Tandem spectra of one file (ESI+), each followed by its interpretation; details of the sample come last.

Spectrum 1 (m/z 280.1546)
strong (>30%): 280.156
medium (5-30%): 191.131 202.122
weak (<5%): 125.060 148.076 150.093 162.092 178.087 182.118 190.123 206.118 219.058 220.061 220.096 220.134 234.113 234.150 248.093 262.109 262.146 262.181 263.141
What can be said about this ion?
The ion is C15H22NO4+. It comes off at 1.8 min.
Peak assignments: m/z 280.156 C15H22NO4+ precursor; m/z 234.113 C13H16NO3+; m/z 220.134 C13H18NO2+; m/z 206.118 C12H16NO2+; m/z 202.122 C13H16NO+; m/z 191.131 C12H17NO+•; m/z 190.123 C12H16NO+; m/z 182.118 C10H16NO2+; m/z 178.087 C10H12NO2+; m/z 162.092 C10H12NO+; m/z 148.076 C9H10NO+; m/z 125.060 C7H9O2+

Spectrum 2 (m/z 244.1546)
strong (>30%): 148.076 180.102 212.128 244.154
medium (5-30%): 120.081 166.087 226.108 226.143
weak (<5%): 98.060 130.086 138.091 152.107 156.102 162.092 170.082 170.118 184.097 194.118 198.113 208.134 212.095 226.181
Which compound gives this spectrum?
The ion is C12H22NO4+. It comes off at 1.8 min.
Peak assignments: m/z 244.154 C12H22NO4+ precursor; m/z 226.143 C12H20NO3+; m/z 212.128 C11H18NO3+; m/z 194.118 C11H16NO2+; m/z 184.097 C9H14NO3+; m/z 180.102 C10H14NO2+; m/z 166.087 C9H12NO2+; m/z 162.092 C10H12NO+; m/z 148.076 C9H10NO+; m/z 138.091 C8H12NO+; m/z 120.081 C8H10N+

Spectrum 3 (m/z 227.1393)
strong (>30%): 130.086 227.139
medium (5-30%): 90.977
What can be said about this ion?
The ion is C11H19N2O3+. It comes off at 1.8 min.
Peak assignments: m/z 227.139 C11H19N2O3+ precursor; m/z 130.086 C6H12NO2+

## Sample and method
Source given for the study: environmental samples
Instrument: Q Exactive
Run details: method: C18 reverse phase, Q Exactive, positive ESI; extract: solid phase extraction (PPL), methanol; setting: Station M; material: dissolved organic matter from seawater (PPL extract)
Dataset: Lab ETNP 2017 and 2018
